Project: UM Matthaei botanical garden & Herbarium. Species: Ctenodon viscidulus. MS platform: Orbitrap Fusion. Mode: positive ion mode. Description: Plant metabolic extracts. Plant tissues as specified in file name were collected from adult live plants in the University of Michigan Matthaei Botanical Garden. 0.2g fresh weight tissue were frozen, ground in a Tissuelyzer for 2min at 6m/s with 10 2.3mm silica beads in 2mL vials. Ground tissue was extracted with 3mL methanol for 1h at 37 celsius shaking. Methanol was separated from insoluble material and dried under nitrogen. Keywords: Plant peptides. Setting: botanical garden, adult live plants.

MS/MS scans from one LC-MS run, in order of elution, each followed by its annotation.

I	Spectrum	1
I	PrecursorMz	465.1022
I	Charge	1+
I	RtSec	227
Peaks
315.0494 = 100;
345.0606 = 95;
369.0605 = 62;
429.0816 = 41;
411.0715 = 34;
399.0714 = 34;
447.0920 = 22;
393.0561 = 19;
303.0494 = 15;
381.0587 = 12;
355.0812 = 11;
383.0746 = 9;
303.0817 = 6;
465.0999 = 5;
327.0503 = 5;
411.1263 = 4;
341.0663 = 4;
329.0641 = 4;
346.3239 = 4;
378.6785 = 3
Ion formula C21H21O12+; adduct and structure open. Confidence 1.00.
Peaks: m/z 465.0999 precursor; m/z 447.0920 C21H19O11+ (loss of H2O); m/z 429.0816 C21H17O10+ (loss of 2 H2O); m/z 411.0715 C21H15O9+ (loss of 3 H2O); m/z 399.0714 C20H15O9+ (loss of CH6O3); m/z 383.0746 C20H15O8+ (loss of CH6O4); m/z 369.0605 C19H13O8+ (loss of C2H8O4); m/z 355.0812 C19H15O7+; m/z 345.0606 C17H13O8+; m/z 341.0663 C18H13O7+; m/z 327.0503 C17H11O7+; m/z 315.0494 C16H11O7+; m/z 303.0494 C15H11O7+

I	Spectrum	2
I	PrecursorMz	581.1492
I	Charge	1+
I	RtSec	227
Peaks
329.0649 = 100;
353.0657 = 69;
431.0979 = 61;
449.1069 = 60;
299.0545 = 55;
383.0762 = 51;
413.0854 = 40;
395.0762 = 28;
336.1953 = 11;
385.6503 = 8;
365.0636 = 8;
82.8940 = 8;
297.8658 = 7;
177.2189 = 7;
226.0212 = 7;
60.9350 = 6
Ion formula C26H29O15+; adduct and structure open. Confidence 1.00.
Peaks: m/z 449.1069 C21H21O11+; m/z 431.0979 C21H19O10+; m/z 413.0854 C21H17O9+; m/z 383.0762 C20H15O8+; m/z 353.0657 C19H13O7+; m/z 329.0649 C17H13O7+; m/z 299.0545 C16H11O6+

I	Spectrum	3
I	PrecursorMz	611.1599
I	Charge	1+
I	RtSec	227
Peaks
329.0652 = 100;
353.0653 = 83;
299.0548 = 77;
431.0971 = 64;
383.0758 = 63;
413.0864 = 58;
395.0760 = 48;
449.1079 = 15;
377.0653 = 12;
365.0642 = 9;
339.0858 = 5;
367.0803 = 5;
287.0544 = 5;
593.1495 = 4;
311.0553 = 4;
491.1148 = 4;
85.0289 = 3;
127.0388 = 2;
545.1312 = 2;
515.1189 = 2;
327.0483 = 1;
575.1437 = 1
Ion formula C27H31O16+; adduct and structure open. Likely class: Flavonoids. Confidence 1.00.
Peaks: m/z 593.1495 C27H29O15+ (loss of H2O); m/z 449.1079 C21H21O11+; m/z 431.0971 C21H19O10+; m/z 413.0864 C21H17O9+; m/z 383.0758 C20H15O8+; m/z 367.0803 C20H15O7+; m/z 353.0653 C19H13O7+; m/z 339.0858 C19H15O6+; m/z 329.0652 C17H13O7+; m/z 311.0553 C17H11O6+; m/z 299.0548 C16H11O6+; m/z 287.0544 C15H11O6+

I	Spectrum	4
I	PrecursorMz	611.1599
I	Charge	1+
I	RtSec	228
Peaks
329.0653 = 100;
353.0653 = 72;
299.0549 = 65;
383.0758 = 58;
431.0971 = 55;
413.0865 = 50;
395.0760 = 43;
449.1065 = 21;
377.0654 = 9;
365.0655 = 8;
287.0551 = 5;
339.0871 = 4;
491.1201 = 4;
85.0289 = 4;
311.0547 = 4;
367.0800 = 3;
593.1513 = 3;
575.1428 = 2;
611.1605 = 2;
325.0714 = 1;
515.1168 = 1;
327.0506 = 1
Ion formula C27H31O16+; adduct and structure open. Confidence 1.00.
Peaks: m/z 611.1605 precursor; m/z 449.1065 C21H21O11+; m/z 431.0971 C21H19O10+; m/z 413.0865 C21H17O9+; m/z 383.0758 C20H15O8+; m/z 353.0653 C19H13O7+; m/z 329.0653 C17H13O7+; m/z 299.0549 C16H11O6+; m/z 287.0551 C15H11O6+

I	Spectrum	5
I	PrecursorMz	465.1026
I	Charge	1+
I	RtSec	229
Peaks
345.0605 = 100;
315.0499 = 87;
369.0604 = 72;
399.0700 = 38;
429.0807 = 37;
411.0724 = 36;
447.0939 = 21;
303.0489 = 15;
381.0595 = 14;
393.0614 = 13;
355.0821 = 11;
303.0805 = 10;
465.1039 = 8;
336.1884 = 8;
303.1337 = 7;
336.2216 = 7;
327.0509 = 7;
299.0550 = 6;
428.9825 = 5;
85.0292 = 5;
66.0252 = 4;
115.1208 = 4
Ion formula C21H21O12+; adduct and structure open. Confidence 1.00.
Peaks: m/z 465.1039 precursor; m/z 447.0939 C21H19O11+ (loss of H2O); m/z 429.0807 C21H17O10+ (loss of 2 H2O); m/z 411.0724 C21H15O9+ (loss of 3 H2O); m/z 399.0700 C20H15O9+ (loss of CH6O3); m/z 393.0614 C21H13O8+ (loss of H8O4); m/z 381.0595 C20H13O8+ (loss of CH8O4); m/z 369.0604 C19H13O8+ (loss of C2H8O4); m/z 355.0821 C19H15O7+; m/z 345.0605 C17H13O8+; m/z 327.0509 C17H11O7+; m/z 315.0499 C16H11O7+; m/z 303.0489 C15H11O7+; m/z 299.0550 C16H11O6+; m/z 85.0292 C4H5O2+

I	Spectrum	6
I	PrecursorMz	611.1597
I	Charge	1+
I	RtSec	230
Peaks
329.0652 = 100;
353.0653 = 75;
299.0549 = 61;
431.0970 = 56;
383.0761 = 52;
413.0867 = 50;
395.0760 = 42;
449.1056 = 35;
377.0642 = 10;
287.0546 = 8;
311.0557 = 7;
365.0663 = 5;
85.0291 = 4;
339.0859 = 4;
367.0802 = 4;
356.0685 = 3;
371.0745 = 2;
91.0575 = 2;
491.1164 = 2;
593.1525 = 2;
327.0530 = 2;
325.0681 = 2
Ion formula C27H31O16+; adduct and structure open. Likely class: Flavonoids. Confidence 1.00.
Peaks: m/z 431.0970 C21H19O10+; m/z 413.0867 C21H17O9+; m/z 383.0761 C20H15O8+; m/z 353.0653 C19H13O7+; m/z 329.0652 C17H13O7+; m/z 311.0557 C17H11O6+; m/z 299.0549 C16H11O6+; m/z 287.0546 C15H11O6+

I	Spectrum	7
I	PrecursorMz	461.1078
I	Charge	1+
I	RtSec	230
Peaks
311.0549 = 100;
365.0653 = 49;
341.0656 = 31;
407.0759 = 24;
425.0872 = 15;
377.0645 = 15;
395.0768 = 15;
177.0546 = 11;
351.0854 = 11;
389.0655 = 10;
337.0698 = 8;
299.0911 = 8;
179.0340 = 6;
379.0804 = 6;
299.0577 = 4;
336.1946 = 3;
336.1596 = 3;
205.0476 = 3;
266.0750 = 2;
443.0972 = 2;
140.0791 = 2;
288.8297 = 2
Ion formula C22H21O11+; adduct and structure open. Confidence 0.98.
Peaks: m/z 425.0872 C22H17O9+ (loss of 2 H2O); m/z 407.0759 C22H15O8+ (loss of 3 H2O); m/z 395.0768 C21H15O8+ (loss of CH6O3); m/z 389.0655 C22H13O7+ (loss of H8O4); m/z 379.0804 C21H15O7+ (loss of CH6O4); m/z 377.0645 C21H13O7+ (loss of CH8O4); m/z 365.0653 C20H13O7+ (loss of C2H8O4); m/z 351.0854 C20H15O6+; m/z 341.0656 C18H13O7+; m/z 337.0698 C19H13O6+; m/z 311.0549 C17H11O6+; m/z 299.0911 C17H15O5+; m/z 179.0340 C9H7O4+; m/z 177.0546 C10H9O3+

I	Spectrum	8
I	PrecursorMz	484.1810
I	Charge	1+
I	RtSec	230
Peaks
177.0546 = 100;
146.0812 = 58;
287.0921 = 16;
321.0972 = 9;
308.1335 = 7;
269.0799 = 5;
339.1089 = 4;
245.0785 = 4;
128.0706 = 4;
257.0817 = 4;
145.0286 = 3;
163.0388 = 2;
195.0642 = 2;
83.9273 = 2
C22H30NO11+; most likely C22H29NO11 as [M+H]+. No structure assigned. Confidence 0.94.
Peaks: m/z 339.1089 C16H19O8+; m/z 321.0972 C16H17O7+; m/z 308.1335 C12H22NO8+; m/z 287.0921 C16H15O5+; m/z 177.0546 C10H9O3+; m/z 146.0812 C6H12NO3+

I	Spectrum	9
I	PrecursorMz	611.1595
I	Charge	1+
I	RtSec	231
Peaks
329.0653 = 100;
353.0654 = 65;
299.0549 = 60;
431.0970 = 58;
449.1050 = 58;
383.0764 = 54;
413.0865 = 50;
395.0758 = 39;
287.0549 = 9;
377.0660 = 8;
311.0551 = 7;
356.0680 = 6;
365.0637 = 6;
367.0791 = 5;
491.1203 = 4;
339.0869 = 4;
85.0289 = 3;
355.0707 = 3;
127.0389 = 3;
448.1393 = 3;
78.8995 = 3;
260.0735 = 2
Ion formula C27H31O16+; adduct and structure open. Confidence 1.00.
Peaks: m/z 431.0970 C21H19O10+; m/z 413.0865 C21H17O9+; m/z 383.0764 C20H15O8+; m/z 353.0654 C19H13O7+; m/z 329.0653 C17H13O7+; m/z 311.0551 C17H11O6+; m/z 299.0549 C16H11O6+; m/z 287.0549 C15H11O6+

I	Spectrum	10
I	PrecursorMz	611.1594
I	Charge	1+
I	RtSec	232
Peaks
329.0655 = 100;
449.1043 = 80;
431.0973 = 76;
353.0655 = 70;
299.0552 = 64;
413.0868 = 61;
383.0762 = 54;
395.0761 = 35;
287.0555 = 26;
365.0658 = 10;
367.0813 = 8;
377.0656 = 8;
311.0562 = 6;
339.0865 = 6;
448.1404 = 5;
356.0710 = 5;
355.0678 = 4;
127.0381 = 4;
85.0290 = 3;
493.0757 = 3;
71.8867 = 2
Ion formula C27H31O16+; adduct and structure open. Confidence 1.00.
Peaks: m/z 431.0973 C21H19O10+; m/z 413.0868 C21H17O9+; m/z 383.0762 C20H15O8+; m/z 367.0813 C20H15O7+; m/z 353.0655 C19H13O7+; m/z 339.0865 C19H15O6+; m/z 329.0655 C17H13O7+; m/z 311.0562 C17H11O6+; m/z 299.0552 C16H11O6+; m/z 287.0555 C15H11O6+

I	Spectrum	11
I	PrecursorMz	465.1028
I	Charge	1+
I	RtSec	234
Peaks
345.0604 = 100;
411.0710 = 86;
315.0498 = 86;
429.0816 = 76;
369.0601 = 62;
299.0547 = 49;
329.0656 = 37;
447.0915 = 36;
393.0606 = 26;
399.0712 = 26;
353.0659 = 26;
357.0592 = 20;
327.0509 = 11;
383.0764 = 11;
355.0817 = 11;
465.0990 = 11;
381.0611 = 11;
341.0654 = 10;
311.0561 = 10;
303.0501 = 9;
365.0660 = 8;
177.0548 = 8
Ion formula C21H21O12+; adduct and structure open. Confidence 1.00.
Peaks: m/z 465.0990 precursor; m/z 447.0915 C21H19O11+ (loss of H2O); m/z 429.0816 C21H17O10+ (loss of 2 H2O); m/z 411.0710 C21H15O9+ (loss of 3 H2O); m/z 399.0712 C20H15O9+ (loss of CH6O3); m/z 393.0606 C21H13O8+ (loss of H8O4); m/z 383.0764 C20H15O8+ (loss of CH6O4); m/z 381.0611 C20H13O8+ (loss of CH8O4); m/z 369.0601 C19H13O8+ (loss of C2H8O4); m/z 365.0660 C20H13O7+; m/z 357.0592 C18H13O8+; m/z 355.0817 C19H15O7+; m/z 353.0659 C19H13O7+; m/z 345.0604 C17H13O8+; m/z 341.0654 C18H13O7+; m/z 329.0656 C17H13O7+; m/z 327.0509 C17H11O7+; m/z 315.0498 C16H11O7+; m/z 311.0561 C17H11O6+; m/z 303.0501 C15H11O7+; m/z 299.0547 C16H11O6+; m/z 177.0548 C10H9O3+

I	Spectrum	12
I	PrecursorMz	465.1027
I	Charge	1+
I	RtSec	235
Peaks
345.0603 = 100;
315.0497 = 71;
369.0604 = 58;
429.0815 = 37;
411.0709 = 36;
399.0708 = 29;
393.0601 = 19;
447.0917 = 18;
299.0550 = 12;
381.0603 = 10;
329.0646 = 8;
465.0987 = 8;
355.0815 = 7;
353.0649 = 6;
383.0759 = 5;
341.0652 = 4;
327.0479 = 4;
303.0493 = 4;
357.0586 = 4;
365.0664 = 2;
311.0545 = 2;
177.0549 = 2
Ion formula C21H21O12+; adduct and structure open. Confidence 1.00.
Peaks: m/z 465.0987 precursor; m/z 447.0917 C21H19O11+ (loss of H2O); m/z 429.0815 C21H17O10+ (loss of 2 H2O); m/z 411.0709 C21H15O9+ (loss of 3 H2O); m/z 399.0708 C20H15O9+ (loss of CH6O3); m/z 393.0601 C21H13O8+ (loss of H8O4); m/z 383.0759 C20H15O8+ (loss of CH6O4); m/z 381.0603 C20H13O8+ (loss of CH8O4); m/z 369.0604 C19H13O8+ (loss of C2H8O4); m/z 355.0815 C19H15O7+; m/z 353.0649 C19H13O7+; m/z 345.0603 C17H13O8+; m/z 341.0652 C18H13O7+; m/z 329.0646 C17H13O7+; m/z 315.0497 C16H11O7+; m/z 303.0493 C15H11O7+; m/z 299.0550 C16H11O6+

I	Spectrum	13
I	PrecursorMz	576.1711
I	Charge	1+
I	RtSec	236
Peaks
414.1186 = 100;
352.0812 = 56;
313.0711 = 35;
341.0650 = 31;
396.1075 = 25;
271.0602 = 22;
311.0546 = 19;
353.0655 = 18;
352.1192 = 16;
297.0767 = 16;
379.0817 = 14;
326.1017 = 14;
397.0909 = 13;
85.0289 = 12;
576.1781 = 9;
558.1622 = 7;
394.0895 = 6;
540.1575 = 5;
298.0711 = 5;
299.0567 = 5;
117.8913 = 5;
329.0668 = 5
Tentative composition C27H30NO13+. Confidence 0.81.
Peaks: m/z 576.1781 precursor; m/z 558.1622 C27H28NO12+ (loss of H2O); m/z 414.1186 C21H20NO8+; m/z 397.0909 C21H17O8+; m/z 396.1075 C21H18NO7+; m/z 379.0817 C21H15O7+; m/z 353.0655 C19H13O7+; m/z 352.1192 C20H18NO5+; m/z 352.0812 C19H14NO6+; m/z 341.0650 C18H13O7+; m/z 329.0668 C17H13O7+; m/z 326.1017 C18H16NO5+; m/z 313.0711 C17H13O6+; m/z 311.0546 C17H11O6+; m/z 299.0567 C16H11O6+; m/z 298.0711 C16H12NO5+; m/z 297.0767 C17H13O5+; m/z 271.0602 C15H11O5+; m/z 85.0289 C4H5O2+

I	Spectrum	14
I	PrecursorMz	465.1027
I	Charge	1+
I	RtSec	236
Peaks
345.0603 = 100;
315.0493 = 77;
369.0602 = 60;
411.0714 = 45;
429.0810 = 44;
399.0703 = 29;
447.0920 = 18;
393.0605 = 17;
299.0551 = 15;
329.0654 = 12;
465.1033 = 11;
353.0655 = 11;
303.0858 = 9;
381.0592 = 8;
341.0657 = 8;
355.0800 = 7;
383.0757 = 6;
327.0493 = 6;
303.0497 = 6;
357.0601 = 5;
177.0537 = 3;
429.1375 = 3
Ion formula C21H21O12+; adduct and structure open. Confidence 1.00.
Peaks: m/z 465.1033 precursor; m/z 447.0920 C21H19O11+ (loss of H2O); m/z 429.0810 C21H17O10+ (loss of 2 H2O); m/z 411.0714 C21H15O9+ (loss of 3 H2O); m/z 399.0703 C20H15O9+ (loss of CH6O3); m/z 393.0605 C21H13O8+ (loss of H8O4); m/z 383.0757 C20H15O8+ (loss of CH6O4); m/z 381.0592 C20H13O8+ (loss of CH8O4); m/z 369.0602 C19H13O8+ (loss of C2H8O4); m/z 357.0601 C18H13O8+; m/z 355.0800 C19H15O7+; m/z 353.0655 C19H13O7+; m/z 345.0603 C17H13O8+; m/z 341.0657 C18H13O7+; m/z 329.0654 C17H13O7+; m/z 327.0493 C17H11O7+; m/z 315.0493 C16H11O7+; m/z 303.0858 C16H15O6+; m/z 303.0497 C15H11O7+; m/z 299.0551 C16H11O6+

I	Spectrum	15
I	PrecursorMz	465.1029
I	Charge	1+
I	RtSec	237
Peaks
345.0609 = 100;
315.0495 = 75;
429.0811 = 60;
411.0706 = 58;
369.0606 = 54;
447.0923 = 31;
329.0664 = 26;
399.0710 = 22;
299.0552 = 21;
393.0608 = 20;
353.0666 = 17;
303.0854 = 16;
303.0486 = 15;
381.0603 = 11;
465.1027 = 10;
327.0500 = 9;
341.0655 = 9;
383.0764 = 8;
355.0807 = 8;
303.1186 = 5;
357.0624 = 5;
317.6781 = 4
Ion formula C21H21O12+; adduct and structure open. Confidence 1.00.
Peaks: m/z 465.1027 precursor; m/z 447.0923 C21H19O11+ (loss of H2O); m/z 429.0811 C21H17O10+ (loss of 2 H2O); m/z 411.0706 C21H15O9+ (loss of 3 H2O); m/z 399.0710 C20H15O9+ (loss of CH6O3); m/z 393.0608 C21H13O8+ (loss of H8O4); m/z 383.0764 C20H15O8+ (loss of CH6O4); m/z 381.0603 C20H13O8+ (loss of CH8O4); m/z 369.0606 C19H13O8+ (loss of C2H8O4); m/z 357.0624 C18H13O8+; m/z 355.0807 C19H15O7+; m/z 353.0666 C19H13O7+; m/z 345.0609 C17H13O8+; m/z 341.0655 C18H13O7+; m/z 329.0664 C17H13O7+; m/z 327.0500 C17H11O7+; m/z 315.0495 C16H11O7+; m/z 303.0854 C16H15O6+; m/z 299.0552 C16H11O6+

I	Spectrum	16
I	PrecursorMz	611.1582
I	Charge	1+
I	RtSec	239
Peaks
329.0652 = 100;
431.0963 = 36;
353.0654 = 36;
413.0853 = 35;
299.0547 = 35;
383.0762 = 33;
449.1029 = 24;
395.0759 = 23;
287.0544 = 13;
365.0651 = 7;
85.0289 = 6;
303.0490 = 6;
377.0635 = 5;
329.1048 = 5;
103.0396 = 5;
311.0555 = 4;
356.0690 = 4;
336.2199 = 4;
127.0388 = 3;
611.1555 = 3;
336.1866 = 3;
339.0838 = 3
Ion formula C27H31O16+; adduct and structure open. Confidence 1.00.
Peaks: m/z 611.1555 precursor; m/z 431.0963 C21H19O10+; m/z 413.0853 C21H17O9+; m/z 383.0762 C20H15O8+; m/z 353.0654 C19H13O7+; m/z 329.0652 C17H13O7+; m/z 311.0555 C17H11O6+; m/z 303.0490 C15H11O7+; m/z 299.0547 C16H11O6+; m/z 287.0544 C15H11O6+; m/z 103.0396 C4H7O3+; m/z 85.0289 C4H5O2+

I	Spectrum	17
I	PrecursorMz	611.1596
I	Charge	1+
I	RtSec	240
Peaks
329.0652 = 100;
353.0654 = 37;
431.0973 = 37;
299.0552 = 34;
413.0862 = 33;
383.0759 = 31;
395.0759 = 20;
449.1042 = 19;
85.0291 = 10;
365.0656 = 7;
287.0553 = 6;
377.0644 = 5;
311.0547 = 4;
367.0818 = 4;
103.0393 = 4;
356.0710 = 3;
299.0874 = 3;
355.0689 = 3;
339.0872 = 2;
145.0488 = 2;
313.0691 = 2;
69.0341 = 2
Ion formula C27H31O16+; adduct and structure open. Confidence 1.00.
Peaks: m/z 431.0973 C21H19O10+; m/z 413.0862 C21H17O9+; m/z 383.0759 C20H15O8+; m/z 353.0654 C19H13O7+; m/z 329.0652 C17H13O7+; m/z 299.0552 C16H11O6+; m/z 287.0553 C15H11O6+; m/z 85.0291 C4H5O2+

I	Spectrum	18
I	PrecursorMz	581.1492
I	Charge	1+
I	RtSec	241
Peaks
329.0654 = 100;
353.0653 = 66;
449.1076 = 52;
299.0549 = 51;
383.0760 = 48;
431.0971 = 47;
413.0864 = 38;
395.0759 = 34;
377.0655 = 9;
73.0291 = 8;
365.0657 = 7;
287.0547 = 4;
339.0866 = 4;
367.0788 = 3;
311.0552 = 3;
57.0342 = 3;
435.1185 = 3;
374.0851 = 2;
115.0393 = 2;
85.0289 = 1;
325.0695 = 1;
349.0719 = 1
Ion formula C26H29O15+; adduct and structure open. Likely class: Flavonoids. Confidence 1.00.
Peaks: m/z 449.1076 C21H21O11+; m/z 431.0971 C21H19O10+; m/z 413.0864 C21H17O9+; m/z 383.0760 C20H15O8+; m/z 353.0653 C19H13O7+; m/z 329.0654 C17H13O7+; m/z 299.0549 C16H11O6+; m/z 287.0547 C15H11O6+; m/z 73.0291 C3H5O2+

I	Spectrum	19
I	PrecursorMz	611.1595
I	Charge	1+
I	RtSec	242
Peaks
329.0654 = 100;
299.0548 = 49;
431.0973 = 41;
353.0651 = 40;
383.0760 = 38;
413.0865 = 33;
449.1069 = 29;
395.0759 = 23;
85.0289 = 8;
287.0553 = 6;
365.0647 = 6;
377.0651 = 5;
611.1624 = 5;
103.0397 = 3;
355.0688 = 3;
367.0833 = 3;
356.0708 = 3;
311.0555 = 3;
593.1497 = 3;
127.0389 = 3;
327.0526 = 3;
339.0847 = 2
Ion formula C27H31O16+; adduct and structure open. Confidence 1.00.
Peaks: m/z 611.1624 precursor; m/z 449.1069 C21H21O11+; m/z 431.0973 C21H19O10+; m/z 413.0865 C21H17O9+; m/z 383.0760 C20H15O8+; m/z 353.0651 C19H13O7+; m/z 329.0654 C17H13O7+; m/z 299.0548 C16H11O6+; m/z 287.0553 C15H11O6+; m/z 85.0289 C4H5O2+

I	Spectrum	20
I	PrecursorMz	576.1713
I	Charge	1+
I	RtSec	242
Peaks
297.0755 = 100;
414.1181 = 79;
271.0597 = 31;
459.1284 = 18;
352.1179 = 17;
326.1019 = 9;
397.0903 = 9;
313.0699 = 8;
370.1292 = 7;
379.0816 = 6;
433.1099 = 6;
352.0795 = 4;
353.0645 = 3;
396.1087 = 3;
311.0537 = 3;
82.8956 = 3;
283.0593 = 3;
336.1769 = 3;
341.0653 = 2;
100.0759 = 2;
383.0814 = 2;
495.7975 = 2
C27H30NO13+; most likely C27H29NO13 as [M+H]+. No structure assigned. Confidence 0.91.
Peaks: m/z 459.1284 C23H23O10+; m/z 414.1181 C21H20NO8+; m/z 397.0903 C21H17O8+; m/z 379.0816 C21H15O7+; m/z 370.1292 C20H20NO6+; m/z 352.1179 C20H18NO5+; m/z 326.1019 C18H16NO5+; m/z 313.0699 C17H13O6+; m/z 297.0755 C17H13O5+; m/z 271.0597 C15H11O5+
